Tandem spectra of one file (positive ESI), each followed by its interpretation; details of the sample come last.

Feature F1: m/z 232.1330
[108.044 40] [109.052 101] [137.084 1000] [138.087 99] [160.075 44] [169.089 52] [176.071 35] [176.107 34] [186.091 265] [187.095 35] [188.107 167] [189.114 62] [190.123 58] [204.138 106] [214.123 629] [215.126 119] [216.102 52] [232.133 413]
C14H18NO2+; most likely C14H17NO2 as [M+H]+. No structure assigned. RT 4.3 min.
Candidates for C14H17NO2 [M+H]+, with the chance of each: 3-(4-ethoxyanilino)cyclohex-2-en-1-one, CCOc1ccc(NC2=CC(=O)CCC2)cc1: 0.10; other: 0.90
Fragment ions: 232.133 C14H18NO2+ precursor; 216.102 C13H14NO2+; 214.123 C14H16NO+; 204.138 C13H18NO+; 190.123 C12H16NO+; 188.107 C12H14NO+; 186.091 C12H12NO+; 160.075 C10H10NO+

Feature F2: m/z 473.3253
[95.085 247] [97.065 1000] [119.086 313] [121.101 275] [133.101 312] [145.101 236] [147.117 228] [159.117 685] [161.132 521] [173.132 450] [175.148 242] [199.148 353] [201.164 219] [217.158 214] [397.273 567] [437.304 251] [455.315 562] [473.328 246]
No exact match. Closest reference: Asiatic Acid, CC1CCC2(C(=O)O)CCC3(C)C(=CCC4C5(C)CC(O)C(O)C(C)(CO)C5CCC43C)C2C1C ([M+H-H2O]+ 471.3469), shifted by +1.9793 (+O -CH2). That gives C29H45O5+. Treat the relationship as a lead only. RT 4.3 min.
Fragment ions: 473.328 C29H45O5+ precursor; 455.315 C29H43O4+; 437.304 C29H41O3+; 217.158 C15H21O+; 201.164 C15H21+; 199.148 C15H19+; 175.148 C13H19+; 173.132 C13H17+; 161.132 C12H17+; 159.117 C12H15+; 147.117 C11H15+; 145.101 C11H13+; 133.101 C10H13+; 121.101 C9H13+; 119.086 C9H11+; 97.065 C6H9O+; 95.085 C7H11+

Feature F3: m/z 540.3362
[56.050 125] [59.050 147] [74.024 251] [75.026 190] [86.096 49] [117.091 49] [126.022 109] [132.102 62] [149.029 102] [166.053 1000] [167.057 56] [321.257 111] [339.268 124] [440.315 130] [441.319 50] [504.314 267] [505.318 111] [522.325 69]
Tentative composition C29H50NO6S+. RT 4.3 min.
Fragment ions: 522.325 C29H48NO5S+; 504.314 C29H46NO4S+; 440.315 C28H42NO3+; 339.268 C24H35O+; 166.053 C5H12NO3S+; 132.102 C6H14NO2+; 126.022 C2H8NO3S+; 117.091 C6H13O2+; 86.096 C5H12N+; 75.026 C3H7S+; 74.024 C2H4NO2+; 59.050 C3H7O+; 56.050 C3H6N+

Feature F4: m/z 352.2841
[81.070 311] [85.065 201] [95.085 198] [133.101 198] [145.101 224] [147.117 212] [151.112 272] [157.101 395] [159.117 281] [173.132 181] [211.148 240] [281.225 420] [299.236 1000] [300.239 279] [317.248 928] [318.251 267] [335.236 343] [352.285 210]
C21H38NO3+; most likely C21H34O3 as [M+NH4]+. No structure assigned. Class: Steroids and steroid derivatives. RT 4.3 min.
Candidates for C21H34O3 [M+NH4]+, with the chance of each: 5alpha-pregnan-3alpha,11beta-diol-20-one, CC(=O)C1CCC2C3CCC4CC(O)CCC4(C)C3C(O)CC12C: 0.14; CC(=O)C1CCC2C3CC(O)C4CC(O)CCC4(C)C3CCC12C: 0.10; 3alpha,12alpha-Dihydroxy-5beta-pregnan-20-one, CC(=O)C1CCC2C3CCC4CC(O)CCC4(C)C3CC(O)C12C: 0.04; CC(=O)C1(O)CCC2C3CCC4CC(O)CCC4(C)C3CCC21C: 0.04; other: 0.68
Fragment ions: 352.285 C21H38NO3+ precursor; 317.248 C21H33O2+; 299.236 C21H31O+; 281.225 C21H29+; 173.132 C13H17+; 159.117 C12H15+; 157.101 C12H13+; 151.112 C10H15O+; 147.117 C11H15+; 145.101 C11H13+; 133.101 C10H13+; 95.085 C7H11+; 85.065 C5H9O+; 81.070 C6H9+

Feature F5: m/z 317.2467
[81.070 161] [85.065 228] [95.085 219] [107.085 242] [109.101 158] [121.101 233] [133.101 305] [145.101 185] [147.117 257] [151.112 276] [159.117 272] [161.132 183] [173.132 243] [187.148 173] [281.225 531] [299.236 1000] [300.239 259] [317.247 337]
Tentative: pregnenolone (C21H32O2, [M+H]+), CC(=O)C1CCC2C3CC=C4CC(O)CCC4(C)C3CCC12C, or a close isomer. May be an in-source fragment of F4. RT 4.3 min.
Fragment ions: 317.247 C21H33O2+ precursor; 299.236 C21H31O+; 281.225 C21H29+; 187.148 C14H19+; 173.132 C13H17+; 161.132 C12H17+; 159.117 C12H15+; 151.112 C10H15O+; 147.117 C11H15+; 145.101 C11H13+; 133.101 C10H13+; 121.101 C9H13+; 109.101 C8H13+; 107.085 C8H11+; 95.085 C7H11+; 85.065 C5H9O+; 81.070 C6H9+

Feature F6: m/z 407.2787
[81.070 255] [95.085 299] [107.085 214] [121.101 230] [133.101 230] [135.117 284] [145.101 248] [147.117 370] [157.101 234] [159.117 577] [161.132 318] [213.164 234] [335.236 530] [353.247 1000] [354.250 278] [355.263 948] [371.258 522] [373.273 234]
[M+H]+ of C24H38O5; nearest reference CC(CCC(=O)O)C1CCC2C3C(=O)C(O)C4CC(O)CCC4(C)C3CCC12C, or a close isomer. RT 4.3 min.
Fragment ions: 371.258 C24H35O3+; 353.247 C24H33O2+; 335.236 C24H31O+; 161.132 C12H17+; 159.117 C12H15+; 157.101 C12H13+; 147.117 C11H15+; 145.101 C11H13+; 135.117 C10H15+; 133.101 C10H13+; 121.101 C9H13+; 107.085 C8H11+; 95.085 C7H11+; 81.070 C6H9+

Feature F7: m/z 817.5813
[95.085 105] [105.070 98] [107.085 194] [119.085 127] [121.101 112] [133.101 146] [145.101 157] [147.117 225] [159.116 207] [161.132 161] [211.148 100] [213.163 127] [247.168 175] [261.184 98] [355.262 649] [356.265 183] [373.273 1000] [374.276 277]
Composition C48H81O10+; not identified further. Class: Steroids and steroid derivatives. RT 4.3 min.
Candidates for C24H40O5 [2M+H]+, with the chance of each: Muricholic acid, CC(CCC(=O)O)C1CCC2C3C(O)C(O)C4CC(O)CCC4(C)C3CCC12C: 0.30; 3a,4b,7a-trihydroxy-5b-cholanoic acid, CC(CCC(=O)O)C1CCC2C3C(O)CC4C(O)C(O)CCC4(C)C3CCC12C: 0.03; other: 0.67
Fragment ions: 373.273 C24H37O3+; 355.262 C24H35O2+; 261.184 C17H25O2+; 247.168 C16H23O2+; 213.163 C16H21+; 211.148 C16H19+; 161.132 C12H17+; 159.116 C12H15+; 147.117 C11H15+; 145.101 C11H13+; 133.101 C10H13+; 121.101 C9H13+; 119.085 C9H11+; 107.085 C8H11+; 105.070 C8H9+; 95.085 C7H11+

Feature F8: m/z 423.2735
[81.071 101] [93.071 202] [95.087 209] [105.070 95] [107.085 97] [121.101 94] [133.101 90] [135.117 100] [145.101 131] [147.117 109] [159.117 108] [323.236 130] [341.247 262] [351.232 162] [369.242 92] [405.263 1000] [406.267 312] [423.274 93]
C24H39O6+; most likely C24H38O6 as [M+H]+. No structure assigned. RT 4.3 min.
Fragment ions: 423.274 C24H39O6+ precursor; 405.263 C24H37O5+; 369.242 C24H33O3+; 351.232 C24H31O2+; 341.247 C23H33O2+; 323.236 C23H31O+; 159.117 C12H15+; 147.117 C11H15+; 145.101 C11H13+; 135.117 C10H15+; 133.101 C10H13+; 121.101 C9H13+; 107.085 C8H11+; 105.070 C8H9+; 95.087 C7H11+; 93.071 C7H9+; 81.071 C6H9+

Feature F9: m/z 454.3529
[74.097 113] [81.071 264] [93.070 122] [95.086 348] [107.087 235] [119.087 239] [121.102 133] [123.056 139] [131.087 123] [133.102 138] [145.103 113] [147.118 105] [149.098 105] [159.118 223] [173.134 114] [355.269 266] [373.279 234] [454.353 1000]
Tentative composition C26H48NO5+. RT 4.3 min.
Fragment ions: 454.353 C26H48NO5+ precursor; 147.118 C11H15+; 133.102 C10H13+; 121.102 C9H13+; 107.087 C8H11+; 95.086 C7H11+; 93.070 C7H9+; 81.071 C6H9+

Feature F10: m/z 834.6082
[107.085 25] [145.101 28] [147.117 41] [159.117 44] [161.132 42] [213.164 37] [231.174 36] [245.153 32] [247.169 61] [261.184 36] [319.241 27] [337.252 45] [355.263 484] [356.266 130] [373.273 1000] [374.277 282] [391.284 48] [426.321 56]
Composition C48H84NO10+; not identified further. RT 4.3 min.
Fragment ions: 426.321 C24H44NO5+; 391.284 C24H39O4+; 373.273 C24H37O3+; 355.263 C24H35O2+; 337.252 C24H33O+; 247.169 C16H23O2+; 161.132 C12H17+; 159.117 C12H15+; 147.117 C11H15+

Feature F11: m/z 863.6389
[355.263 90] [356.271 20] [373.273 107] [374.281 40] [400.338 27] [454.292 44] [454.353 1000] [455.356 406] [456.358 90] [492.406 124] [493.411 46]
No annotation. RT 4.4 min.

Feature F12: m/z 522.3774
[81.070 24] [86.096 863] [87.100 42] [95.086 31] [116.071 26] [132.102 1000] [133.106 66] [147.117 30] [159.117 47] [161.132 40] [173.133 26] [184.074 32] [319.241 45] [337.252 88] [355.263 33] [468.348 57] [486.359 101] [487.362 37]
C30H52NO6+; most likely C30H51NO6 as [M+H]+. No structure assigned. Class: Steroids and steroid derivatives. RT 4.4 min.
Candidates for C30H51NO6 [M+H]+, with the chance of each: CC(C)CC(NC(=O)CCC(C)C1CCC2C3C(O)C(O)C4CC(O)CCC4(C)C3CCC12C)C(=O)O (in silico): 0.20; Ile/Leu-gMCA, CCC(C)C(NC(=O)CCC(C)C1CCC2C3C(O)C(O)C4CC(O)CCC4(C)C3CCC12C)C(=O)O (in silico): 0.03; other: 0.77
Fragment ions: 486.359 C30H48NO4+; 468.348 C30H46NO3+; 159.117 C12H15+; 132.102 C6H14NO2+; 86.096 C5H12N+

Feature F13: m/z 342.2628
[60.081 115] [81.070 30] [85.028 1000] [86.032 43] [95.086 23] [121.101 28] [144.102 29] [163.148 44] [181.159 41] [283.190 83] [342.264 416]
[M+H]+ of CAR 12:1, C19H35NO4 (rule-based lipid annotation). RT 4.4 min.
Fragment ions: 342.264 C19H36NO4+ precursor; 283.190 C16H27O4+; 181.159 C12H21O+; 163.148 C12H19+; 85.028 C4H5O2+; 60.081 C3H10N+

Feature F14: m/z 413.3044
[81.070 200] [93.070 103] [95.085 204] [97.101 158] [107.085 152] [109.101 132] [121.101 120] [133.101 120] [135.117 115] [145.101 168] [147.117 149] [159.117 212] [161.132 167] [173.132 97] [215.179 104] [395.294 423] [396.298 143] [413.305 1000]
Composition C27H41O3+; not identified further. Class: Steroids and steroid derivatives. RT 4.4 min.
Fragment ions: 413.305 C27H41O3+ precursor; 395.294 C27H39O2+; 215.179 C16H23+; 173.132 C13H17+; 161.132 C12H17+; 159.117 C12H15+; 147.117 C11H15+; 145.101 C11H13+; 135.117 C10H15+; 133.101 C10H13+; 121.101 C9H13+; 109.101 C8H13+; 107.085 C8H11+; 97.101 C7H13+; 95.085 C7H11+; 93.070 C7H9+; 81.070 C6H9+

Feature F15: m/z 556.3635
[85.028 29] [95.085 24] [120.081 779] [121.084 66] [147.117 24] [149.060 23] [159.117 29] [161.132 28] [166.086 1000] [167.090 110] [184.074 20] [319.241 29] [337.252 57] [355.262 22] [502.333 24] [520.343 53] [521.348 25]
[M+H]+ of C33H49NO6: Phe-CA, CC(CCC(=O)NC(Cc1ccccc1)C(=O)O)C1CCC2C3C(O)CC4CC(O)CCC4(C)C3CC(O)C12C, or an isomer much like it. Class: Steroids and steroid derivatives. RT 4.4 min.
Fragment ions: 520.343 C33H46NO4+; 337.252 C24H33O+; 166.086 C9H12NO2+; 120.081 C8H10N+

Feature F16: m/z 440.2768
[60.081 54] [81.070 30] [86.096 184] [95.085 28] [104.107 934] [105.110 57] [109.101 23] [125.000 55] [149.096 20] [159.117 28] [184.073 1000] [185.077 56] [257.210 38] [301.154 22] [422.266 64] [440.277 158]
lysophosphatidylcholine; LPC 12:0; C20H42NO7P; [M+H]+. RT 4.5 min.
Fragment ions: 440.277 C20H43NO7P+ precursor; 422.266 C20H41NO6P+; 184.073 C5H15NO4P+; 125.000 C2H6O4P+; 104.107 C5H14NO+; 86.096 C5H12N+; 60.081 C3H10N+

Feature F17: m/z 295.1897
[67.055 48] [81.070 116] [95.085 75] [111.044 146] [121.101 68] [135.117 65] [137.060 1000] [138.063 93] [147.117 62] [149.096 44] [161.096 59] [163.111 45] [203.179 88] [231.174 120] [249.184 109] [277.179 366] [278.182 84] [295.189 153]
C17H27O4+; most likely C17H26O4 as [M+H]+. No structure assigned. RT 4.5 min.
Fragment ions: 295.189 C17H27O4+ precursor; 277.179 C17H25O3+; 249.184 C16H25O2+; 231.174 C16H23O+; 203.179 C15H23+; 163.111 C11H15O+; 161.096 C11H13O+; 149.096 C10H13O+; 147.117 C11H15+; 137.060 C8H9O2+; 135.117 C10H15+; 121.101 C9H13+; 111.044 C6H7O2+; 95.085 C7H11+; 81.070 C6H9+; 67.055 C5H7+

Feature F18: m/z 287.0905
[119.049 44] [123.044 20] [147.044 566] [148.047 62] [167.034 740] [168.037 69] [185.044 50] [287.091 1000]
Putatively Sakuranetin (C16H14O5, [M+H]+): COc1cc(O)c2c(c1)OC(c1ccc(O)cc1)CC2=O. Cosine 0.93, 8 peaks. RT 4.5 min.
Fragment ions: 287.091 C16H15O5+ precursor; 167.034 C8H7O4+; 147.044 C9H7O2+; 123.044 C7H7O2+; 119.049 C8H7O+

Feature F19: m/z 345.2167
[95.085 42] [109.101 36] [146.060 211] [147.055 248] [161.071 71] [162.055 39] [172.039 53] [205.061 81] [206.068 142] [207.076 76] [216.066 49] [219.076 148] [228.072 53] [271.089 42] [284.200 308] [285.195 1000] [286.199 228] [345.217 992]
C20H29N2O3+; most likely C20H28N2O3 as [M+H]+. No structure assigned. RT 4.5 min.
Fragment ions: 345.217 C20H29N2O3+ precursor; 285.195 C18H25N2O+; 284.200 C19H26NO+; 219.076 C11H11N2O3+; 216.066 C12H10NO3+; 207.076 C10H11N2O3+; 205.061 C10H9N2O3+; 172.039 C10H6NO2+; 161.071 C9H9N2O+; 147.055 C8H7N2O+; 146.060 C9H8NO+; 95.085 C7H11+

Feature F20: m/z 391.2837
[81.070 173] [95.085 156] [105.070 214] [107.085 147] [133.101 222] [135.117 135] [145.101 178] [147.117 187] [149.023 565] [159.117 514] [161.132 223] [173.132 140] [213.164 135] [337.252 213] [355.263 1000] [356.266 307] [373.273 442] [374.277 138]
Composition C24H39O4+; not identified further. Class: Steroids and steroid derivatives. RT 4.5 min.
Fragment ions: 373.273 C24H37O3+; 355.263 C24H35O2+; 337.252 C24H33O+; 213.164 C16H21+; 173.132 C13H17+; 161.132 C12H17+; 159.117 C12H15+; 149.023 C8H5O3+; 147.117 C11H15+; 145.101 C11H13+; 135.117 C10H15+; 133.101 C10H13+; 107.085 C8H11+; 105.070 C8H9+; 95.085 C7H11+; 81.070 C6H9+

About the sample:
Sample origin: Mus musculus
Mass spectrometer: Q-Exactive
Preparation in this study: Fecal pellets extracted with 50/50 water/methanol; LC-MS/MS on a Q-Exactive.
This injection: treatment: room air control; medium: high-fat diet; genotype: LDLR knockout; latitude and longitude as deposited: 32.84 N, 117.26 W; extract: 50/50 water/methanol; time: collection 8; setting: On counter; dose: 4 weeks; cage: 11; material: feces
Data set: Mouse Fecal Metabolites
Keywords: Mouse, Fecal, Feces
